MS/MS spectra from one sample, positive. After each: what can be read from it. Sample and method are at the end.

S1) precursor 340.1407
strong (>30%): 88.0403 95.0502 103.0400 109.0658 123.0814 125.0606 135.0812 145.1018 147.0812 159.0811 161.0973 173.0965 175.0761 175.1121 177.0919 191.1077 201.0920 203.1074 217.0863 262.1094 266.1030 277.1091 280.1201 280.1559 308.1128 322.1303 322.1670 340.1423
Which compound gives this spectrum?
Ion formula C16H22NO7+; adduct and structure open. (p = 0.96). tR 4.8 min.
Peak assignments: 88.0403: C3H6NO2+ | 95.0502: C6H7O+ | 103.0400: C4H7O3+ | 109.0658: C7H9O+ | 125.0606: C7H9O2+ | 145.1018: C11H13+ | 147.0812: C10H11O+ | 159.0811: C11H11O+ | 161.0973: C11H13O+ | 173.0965: C12H13O+ | 175.0761: C11H11O2+ | 175.1121: C12H15O+ | 177.0919: C11H13O2+ | 191.1077: C12H15O2+ | 201.0920: C13H13O2+ | 203.1074: C13H15O2+ | 217.0863: C13H13O3+ | 262.1094: C14H16NO4+ (C2H6O3 lost) | 266.1030: C13H16NO5+ (C3H6O2 lost) | 277.1091: C15H17O5+ (CH5NO2 lost) | 280.1201: C14H18NO5+ (C2H4O2 lost) | 322.1303: C16H20NO6+ (H2O lost) | 340.1423: C16H22NO7+ precursor

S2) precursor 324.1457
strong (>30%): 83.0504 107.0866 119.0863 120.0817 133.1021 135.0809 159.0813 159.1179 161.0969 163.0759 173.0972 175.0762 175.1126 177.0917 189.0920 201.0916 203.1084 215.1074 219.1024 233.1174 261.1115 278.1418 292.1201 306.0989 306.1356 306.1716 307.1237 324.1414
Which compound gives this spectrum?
Ion formula C16H22NO6+; adduct and structure open. (p = 1.00). tR 4.9 min.
Peak assignments: 83.0504: C5H7O+ | 107.0866: C8H11+ | 119.0863: C9H11+ | 159.0813: C11H11O+ | 159.1179: C12H15+ | 161.0969: C11H13O+ | 163.0759: C10H11O2+ | 173.0972: C12H13O+ | 175.0762: C11H11O2+ | 175.1126: C12H15O+ | 177.0917: C11H13O2+ | 189.0920: C12H13O2+ | 201.0916: C13H13O2+ | 203.1084: C13H15O2+ | 215.1074: C14H15O2+ | 219.1024: C13H15O3+ | 278.1418: C15H20NO4+ (CH2O2 lost) | 292.1201: C15H18NO5+ (CH4O lost) | 306.1356: C16H20NO5+ (H2O lost)

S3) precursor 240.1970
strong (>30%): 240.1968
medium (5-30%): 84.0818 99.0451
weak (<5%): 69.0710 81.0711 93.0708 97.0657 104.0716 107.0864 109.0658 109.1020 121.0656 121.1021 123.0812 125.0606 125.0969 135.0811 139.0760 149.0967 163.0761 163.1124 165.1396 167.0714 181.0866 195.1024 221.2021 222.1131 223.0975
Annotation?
Ion formula C14H26NO2+; adduct and structure open. (p = 0.97). tR 5.1 min.
Peak assignments: 69.0710: C5H9+ | 81.0711: C6H9+ | 84.0818: C5H10N+ | 93.0708: C7H9+ | 97.0657: C6H9O+ | 99.0451: C5H7O2+ | 104.0716: C4H10NO2+ | 107.0864: C8H11+ | 109.0658: C7H9O+ | 109.1020: C8H13+ | 121.0656: C8H9O+ | 125.0606: C7H9O2+ | 125.0969: C8H13O+ | 139.0760: C8H11O2+ | 163.1124: C11H15O+ (C3H11NO lost) | 240.1968: C14H26NO2+ precursor

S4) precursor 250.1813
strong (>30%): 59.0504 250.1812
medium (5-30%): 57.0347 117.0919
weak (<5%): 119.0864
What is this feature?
Ion formula C15H24NO2+; adduct and structure open. (p = 0.99). tR 4.9 min.
Peak assignments: 57.0347: C3H5O+ | 59.0504: C3H7O+ | 117.0919: C6H13O2+ | 250.1812: C15H24NO2+ precursor

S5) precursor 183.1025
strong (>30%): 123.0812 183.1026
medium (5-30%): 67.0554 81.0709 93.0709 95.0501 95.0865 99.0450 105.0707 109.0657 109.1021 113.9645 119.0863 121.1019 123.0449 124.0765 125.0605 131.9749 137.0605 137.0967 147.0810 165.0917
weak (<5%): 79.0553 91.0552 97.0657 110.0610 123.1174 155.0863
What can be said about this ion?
Ion formula C10H15O3+; adduct and structure open. (p = 1.00). tR 5.0 min.
Peak assignments: 67.0554: C5H7+ | 79.0553: C6H7+ | 81.0709: C6H9+ | 91.0552: C7H7+ (C3H8O3 lost) | 93.0709: C7H9+ (C3H6O3 lost) | 95.0501: C6H7O+ (C4H8O2 lost) | 95.0865: C7H11+ (C3H4O3 lost) | 97.0657: C6H9O+ (C4H6O2 lost) | 99.0450: C5H7O2+ (C5H8O lost) | 105.0707: C8H9+ (C2H6O3 lost) | 109.0657: C7H9O+ (C3H6O2 lost) | 109.1021: C8H13+ (C2H2O3 lost) | 119.0863: C9H11+ (CH2O2 + H2O lost) | 123.0449: C7H7O2+ (C3H8O lost) | 125.0605: C7H9O2+ (C3H6O lost) | 137.0605: C8H9O2+ (C2H6O lost) | 137.0967: C9H13O+ (CH2O2 lost) | 147.0810: C10H11O+ (2 H2O lost) | 165.0917: C10H13O2+ (H2O lost) | 183.1026: C10H15O3+ precursor

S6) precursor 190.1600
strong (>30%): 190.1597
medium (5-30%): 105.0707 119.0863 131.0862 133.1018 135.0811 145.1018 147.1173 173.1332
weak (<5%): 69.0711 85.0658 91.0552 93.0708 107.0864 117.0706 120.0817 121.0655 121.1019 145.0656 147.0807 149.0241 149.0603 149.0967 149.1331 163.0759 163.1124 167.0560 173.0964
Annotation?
Ion formula C13H20N+; adduct and structure open. (p = 0.97). tR 5.1 min.
Peak assignments: 69.0711: C5H9+ | 91.0552: C7H7+ (C6H13N lost) | 93.0708: C7H9+ (C6H11N lost) | 105.0707: C8H9+ (C5H11N lost) | 107.0864: C8H11+ (C5H9N lost) | 117.0706: C9H9+ (C4H11N lost) | 119.0863: C9H11+ (C4H9N lost) | 120.0817: C8H10N+ (C5H10 lost) | 131.0862: C10H11+ (C3H9N lost) | 145.1018: C11H13+ (C2H7N lost) | 147.1173: C11H15+ (C2H5N lost) | 149.1331: C11H17+ (C2H3N lost) | 173.1332: C13H17+ (NH3 lost) | 190.1597: C13H20N+ precursor

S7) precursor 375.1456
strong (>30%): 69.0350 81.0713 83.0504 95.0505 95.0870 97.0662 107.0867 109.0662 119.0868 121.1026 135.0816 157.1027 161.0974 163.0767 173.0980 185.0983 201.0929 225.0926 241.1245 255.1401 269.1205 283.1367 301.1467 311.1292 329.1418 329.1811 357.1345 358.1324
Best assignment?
No confident match or formula. tR 5.2 min.

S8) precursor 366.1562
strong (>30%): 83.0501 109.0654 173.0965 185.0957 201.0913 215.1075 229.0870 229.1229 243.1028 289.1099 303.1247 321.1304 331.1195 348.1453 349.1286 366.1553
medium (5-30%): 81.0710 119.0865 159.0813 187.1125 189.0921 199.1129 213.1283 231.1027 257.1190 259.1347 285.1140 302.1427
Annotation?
Ion formula C18H24NO7+; adduct and structure open. (p = 1.00). tR 5.0 min.
Peak assignments: 81.0710: C6H9+ | 83.0501: C5H7O+ | 109.0654: C7H9O+ | 119.0865: C9H11+ | 159.0813: C11H11O+ | 173.0965: C12H13O+ | 187.1125: C13H15O+ | 189.0921: C12H13O2+ | 199.1129: C14H15O+ | 201.0913: C13H13O2+ | 213.1283: C15H17O+ | 215.1075: C14H15O2+ | 229.0870: C14H13O3+ | 229.1229: C15H17O2+ | 231.1027: C14H15O3+ | 243.1028: C15H15O3+ | 257.1190: C16H17O3+ | 259.1347: C16H19O3+ | 285.1140: C17H17O4+ (CH7NO3 lost) | 289.1099: C16H17O5+ (C2H7NO2 lost) | 303.1247: C17H19O5+ (CH5NO2 lost) | 331.1195: C18H19O6+ (H2O + NH3 lost) | 348.1453: C18H22NO6+ (H2O lost) | 349.1286: C18H21O7+ (NH3 lost) | 366.1553: C18H24NO7+ precursor

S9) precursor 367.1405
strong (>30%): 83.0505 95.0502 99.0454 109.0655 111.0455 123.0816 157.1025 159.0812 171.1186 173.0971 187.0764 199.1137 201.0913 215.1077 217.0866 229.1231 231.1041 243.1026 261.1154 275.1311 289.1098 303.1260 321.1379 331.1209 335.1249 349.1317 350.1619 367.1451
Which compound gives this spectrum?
Unknown. tR 4.9 min.

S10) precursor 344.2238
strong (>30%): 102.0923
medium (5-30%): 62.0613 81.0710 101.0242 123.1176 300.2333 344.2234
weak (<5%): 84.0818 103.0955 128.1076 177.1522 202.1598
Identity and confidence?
Ion formula C21H30NO3+; adduct and structure open. (p = 0.98). tR 5.2 min.
Peak assignments: 62.0613: C2H8NO+ | 81.0710: C6H9+ | 101.0242: C4H5O3+ | 102.0923: C5H12NO+ | 123.1176: C9H15+ | 300.2333: C20H30NO+ (CO2 lost) | 344.2234: C21H30NO3+ precursor

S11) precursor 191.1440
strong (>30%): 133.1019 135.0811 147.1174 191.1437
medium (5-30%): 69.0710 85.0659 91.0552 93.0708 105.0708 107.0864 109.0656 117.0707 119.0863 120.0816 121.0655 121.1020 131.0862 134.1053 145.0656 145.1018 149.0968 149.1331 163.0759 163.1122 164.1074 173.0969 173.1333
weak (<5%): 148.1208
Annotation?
Ion formula C13H19O+; adduct and structure open. (p = 1.00). tR 5.1 min.
Peak assignments: 69.0710: C5H9+ | 85.0659: C5H9O+ | 91.0552: C7H7+ | 93.0708: C7H9+ (C6H10O lost) | 105.0708: C8H9+ (C5H10O lost) | 107.0864: C8H11+ (C5H8O lost) | 109.0656: C7H9O+ (C6H10 lost) | 117.0707: C9H9+ (C4H10O lost) | 119.0863: C9H11+ (C4H8O lost) | 121.0655: C8H9O+ (C5H10 lost) | 131.0862: C10H11+ (C3H8O lost) | 145.1018: C11H13+ (C2H6O lost) | 147.1174: C11H15+ (C2H4O lost) | 149.0968: C10H13O+ (C3H6 lost) | 149.1331: C11H17+ (C2H2O lost) | 163.1122: C11H15O+ (C2H4 lost) | 173.1333: C13H17+ (H2O lost) | 191.1437: C13H19O+ precursor

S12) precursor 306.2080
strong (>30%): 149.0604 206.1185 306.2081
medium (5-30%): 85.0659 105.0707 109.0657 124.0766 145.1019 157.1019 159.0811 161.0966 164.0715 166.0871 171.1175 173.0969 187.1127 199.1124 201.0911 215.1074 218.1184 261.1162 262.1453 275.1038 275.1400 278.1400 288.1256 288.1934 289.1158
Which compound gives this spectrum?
Ion formula C18H28NO3+; adduct and structure open. (p = 0.98). tR 5.0 min.
Peak assignments: 85.0659: C5H9O+ | 105.0707: C8H9+ | 109.0657: C7H9O+ | 124.0766: C7H10NO+ | 145.1019: C11H13+ | 149.0604: C9H9O2+ | 157.1019: C12H13+ | 159.0811: C11H11O+ | 161.0966: C11H13O+ | 164.0715: C9H10NO2+ | 166.0871: C9H12NO2+ | 171.1175: C13H15+ | 173.0969: C12H13O+ | 187.1127: C13H15O+ | 206.1185: C12H16NO2+ | 218.1184: C13H16NO2+ (C5H12O lost) | 262.1453: C15H20NO3+ (C3H8 lost) | 306.2081: C18H28NO3+ precursor

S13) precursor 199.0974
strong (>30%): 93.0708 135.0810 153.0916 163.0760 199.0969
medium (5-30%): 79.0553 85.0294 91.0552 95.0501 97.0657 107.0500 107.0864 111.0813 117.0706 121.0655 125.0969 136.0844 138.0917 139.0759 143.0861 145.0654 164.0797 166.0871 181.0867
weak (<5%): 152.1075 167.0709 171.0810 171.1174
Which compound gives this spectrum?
C10H15O4+; most likely C10H14O4 as [M+H]+. No structure assigned. (p = 0.86). tR 5.2 min.
Peak assignments: 79.0553: C6H7+ | 85.0294: C4H5O2+ | 91.0552: C7H7+ | 93.0708: C7H9+ | 95.0501: C6H7O+ | 97.0657: C6H9O+ | 107.0500: C7H7O+ (C3H8O3 lost) | 107.0864: C8H11+ (C2H4O4 lost) | 111.0813: C7H11O+ (C3H4O3 lost) | 117.0706: C9H9+ (CH6O4 lost) | 121.0655: C8H9O+ (C2H6O3 lost) | 125.0969: C8H13O+ (C2H2O3 lost) | 139.0759: C8H11O2+ (C2H4O2 lost) | 145.0654: C10H9O+ (3 H2O lost) | 153.0916: C9H13O2+ (CH2O2 lost) | 163.0760: C10H11O2+ (2 H2O lost) | 167.0709: C9H11O3+ (CH4O lost) | 181.0867: C10H13O3+ (H2O lost) | 199.0969: C10H15O4+ precursor

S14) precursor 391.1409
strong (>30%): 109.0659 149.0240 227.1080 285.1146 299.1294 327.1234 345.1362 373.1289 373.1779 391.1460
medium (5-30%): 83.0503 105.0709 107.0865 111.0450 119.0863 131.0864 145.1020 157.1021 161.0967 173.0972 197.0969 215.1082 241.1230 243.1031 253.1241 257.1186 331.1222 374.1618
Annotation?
Not annotated. tR 5.1 min.

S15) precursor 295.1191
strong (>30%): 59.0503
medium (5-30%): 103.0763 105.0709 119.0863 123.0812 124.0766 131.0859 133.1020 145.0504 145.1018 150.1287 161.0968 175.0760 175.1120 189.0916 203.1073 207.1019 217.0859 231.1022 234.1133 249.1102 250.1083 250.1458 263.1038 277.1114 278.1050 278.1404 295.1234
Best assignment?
C15H19O6+; most likely C15H18O6 as [M+H]+. No structure assigned. (p = 0.90). tR 5.0 min.
Peak assignments: 59.0503: C3H7O+ | 103.0763: C5H11O2+ | 105.0709: C8H9+ | 119.0863: C9H11+ | 131.0859: C10H11+ | 145.0504: C6H9O4+ | 145.1018: C11H13+ | 161.0968: C11H13O+ | 175.0760: C11H11O2+ | 175.1120: C12H15O+ | 189.0916: C12H13O2+ | 203.1073: C13H15O2+ (C2H4O4 lost) | 207.1019: C12H15O3+ (C3H4O3 lost) | 231.1022: C14H15O3+ (CH2O2 + H2O lost)

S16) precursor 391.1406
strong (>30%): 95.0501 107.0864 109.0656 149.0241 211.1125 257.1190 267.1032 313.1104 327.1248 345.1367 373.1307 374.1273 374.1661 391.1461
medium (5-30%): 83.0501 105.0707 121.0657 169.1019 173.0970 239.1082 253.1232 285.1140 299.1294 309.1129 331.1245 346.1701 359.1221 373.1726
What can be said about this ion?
Unassigned. tR 4.9 min.

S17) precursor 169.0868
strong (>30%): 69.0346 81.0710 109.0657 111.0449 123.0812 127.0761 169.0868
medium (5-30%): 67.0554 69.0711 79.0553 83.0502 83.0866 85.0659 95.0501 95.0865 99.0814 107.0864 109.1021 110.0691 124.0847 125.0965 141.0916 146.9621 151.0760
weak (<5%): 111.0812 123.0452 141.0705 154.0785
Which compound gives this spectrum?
Ion formula C9H13O3+; adduct and structure open. (p = 1.00). tR 5.0 min.
Peak assignments: 67.0554: C5H7+ | 69.0346: C4H5O+ | 69.0711: C5H9+ | 79.0553: C6H7+ (C3H6O3 lost) | 81.0710: C6H9+ (C3H4O3 lost) | 83.0502: C5H7O+ (C4H6O2 lost) | 83.0866: C6H11+ (C3H2O3 lost) | 85.0659: C5H9O+ (C4H4O2 lost) | 95.0501: C6H7O+ (C3H6O2 lost) | 95.0865: C7H11+ (C2H2O3 lost) | 99.0814: C6H11O+ (C3H2O2 lost) | 107.0864: C8H11+ (CH2O3 lost) | 109.0657: C7H9O+ (C2H4O2 lost) | 111.0449: C6H7O2+ (C3H6O lost) | 111.0812: C7H11O+ (C2H2O2 lost) | 123.0452: C7H7O2+ (C2H6O lost) | 125.0965: C8H13O+ (CO2 lost) | 127.0761: C7H11O2+ (C2H2O lost) | 141.0916: C8H13O2+ (CO lost) | 151.0760: C9H11O2+ (H2O lost) | 169.0868: C9H13O3+ precursor
Ranked candidates for C9H12O3 [M+H]+: 9% 3-methyl-2-(3-oxobutyl)-2H-furan-5-one, CC(=O)CCC1OC(=O)C=C1C | 4% Epoxyoxophorone, CC1(C)CC(=O)C2OC2(C)C1=O | 3% 2-(3-oxobutyl)cyclopentane-1,3-dione, CC(=O)CCC1C(=O)CCC1=O | 3% CC(=O)CCC1=C(C)COC1=O (in silico) | 81% not listed

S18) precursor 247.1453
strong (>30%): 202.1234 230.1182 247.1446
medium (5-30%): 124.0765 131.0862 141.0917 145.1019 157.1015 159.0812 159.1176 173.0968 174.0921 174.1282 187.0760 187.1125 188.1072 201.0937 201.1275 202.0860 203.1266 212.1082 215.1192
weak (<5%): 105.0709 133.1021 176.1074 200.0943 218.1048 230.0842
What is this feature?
Ion formula C14H19N2O2+; adduct and structure open. (p = 1.00). tR 5.1 min.
Peak assignments: 105.0709: C8H9+ | 124.0765: C7H10NO+ | 131.0862: C10H11+ | 141.0917: C8H13O2+ | 145.1019: C11H13+ | 157.1015: C12H13+ (C2H6N2O2 lost) | 159.0812: C11H11O+ (C3H8N2O lost) | 159.1176: C12H15+ (C2H4N2O2 lost) | 173.0968: C12H13O+ (C2H6N2O lost) | 174.0921: C11H12NO+ (C3H7NO lost) | 174.1282: C12H16N+ (C2H3NO2 lost) | 176.1074: C11H14NO+ (C3H5NO lost) | 187.0760: C12H11O2+ (C2H8N2 lost) | 187.1125: C13H15O+ (CH4N2O lost) | 188.1072: C12H14NO+ (C2H5NO lost) | 202.1234: C13H16NO+ (CH3NO lost) | 212.1082: C14H14NO+ (H2O + NH3 lost) | 215.1192: C13H15N2O+ (CH4O lost) | 230.1182: C14H16NO2+ (NH3 lost) | 247.1446: C14H19N2O2+ precursor

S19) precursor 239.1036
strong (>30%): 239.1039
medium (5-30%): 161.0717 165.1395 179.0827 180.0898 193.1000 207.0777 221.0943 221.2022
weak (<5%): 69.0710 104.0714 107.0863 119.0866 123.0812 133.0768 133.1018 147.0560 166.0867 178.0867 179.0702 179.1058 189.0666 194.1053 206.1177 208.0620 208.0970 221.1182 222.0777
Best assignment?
C11H15N2O4+; most likely C11H14N2O4 as [M+H]+. No structure assigned. (p = 0.93). tR 4.9 min.
Peak assignments: 69.0710: C5H9+ | 104.0714: C4H10NO2+ | 107.0863: C8H11+ | 119.0866: C9H11+ | 133.0768: C8H9N2+ | 147.0560: C8H7N2O+ (C3H8O3 lost) | 161.0717: C9H9N2O+ (C2H6O3 lost) | 166.0867: C9H12NO2+ (C2H3NO2 lost) | 178.0867: C10H12NO2+ (CH3NO2 lost) | 179.0827: C9H11N2O2+ (C2H4O2 lost) | 180.0898: C9H12N2O2+• | 189.0666: C10H9N2O2+ (CH6O2 lost) | 207.0777: C10H11N2O3+ (CH4O lost) | 208.0620: C10H10NO4+ (CH5N lost) | 221.0943: C11H13N2O3+ (H2O lost) | 222.0777: C11H12NO4+ (NH3 lost) | 239.1039: C11H15N2O4+ precursor
Ranked candidates for C11H14N2O4 [M+H]+: 17% 3-[5-(3-methoxy-3-oxopropyl)pyrazin-2-yl]propanoic acid, COC(=O)CCc1cnc(CCC(=O)O)cn1 | 83% not listed

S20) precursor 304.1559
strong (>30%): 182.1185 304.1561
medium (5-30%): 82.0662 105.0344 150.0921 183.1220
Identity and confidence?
[M+H]+ of Cocaine (C17H21NO4); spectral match. C1C(OC(=O)c2ccccc2)C(C(=O)OC)C2CCC1N2C. tR 5.1 min.
Peak assignments: 82.0662: C5H8N+ | 105.0344: C7H5O+ benzoyl | 150.0921: C9H12NO+ | 182.1185: C10H16NO2+ | 304.1561: C17H22NO4+ precursor

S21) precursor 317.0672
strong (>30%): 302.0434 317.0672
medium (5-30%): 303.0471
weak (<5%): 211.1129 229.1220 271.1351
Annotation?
Ion formula C16H13O7+; adduct and structure open. (p = 1.00). tR 5.1 min.
Peak assignments: 302.0434: C15H10O7+• | 317.0672: C16H13O7+ precursor

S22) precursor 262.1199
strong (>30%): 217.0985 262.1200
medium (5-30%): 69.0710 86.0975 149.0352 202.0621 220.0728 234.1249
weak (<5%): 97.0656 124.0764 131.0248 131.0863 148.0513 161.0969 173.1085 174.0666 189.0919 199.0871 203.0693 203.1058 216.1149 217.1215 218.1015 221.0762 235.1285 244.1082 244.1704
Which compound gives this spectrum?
Putatively Imazapyr (C13H15N3O3, [M+H]+): CC(C)C1(C)N=C(c2ncccc2C(=O)O)NC1=O. tR 5.2 min.
Peak assignments: 69.0710: C5H9+ | 86.0975: C5H12N+ | 97.0656: C6H9O+ | 148.0513: C7H6N3O+ | 149.0352: C7H5N2O2+ | 173.1085: C11H13N2+ (C2H3NO3 lost) | 174.0666: C9H8N3O+ (C4H8O2 lost) | 199.0871: C12H11N2O+ (CH5NO2 lost) | 202.0621: C10H8N3O2+ (C3H8O lost) | 216.1149: C12H14N3O+ (CH2O2 lost) | 217.0985: C12H13N2O2+ (CH3NO lost) | 220.0728: C10H10N3O3+ (C3H6 lost) | 234.1249: C12H16N3O2+ (CO lost) | 244.1082: C13H14N3O2+ (H2O lost) | 262.1200: C13H16N3O3+ precursor

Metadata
Listed for the study as a whole: Synechococcus, environmental samples
Instrument: Q Exactive
Sample: method: Pos mode, MS2
Dataset: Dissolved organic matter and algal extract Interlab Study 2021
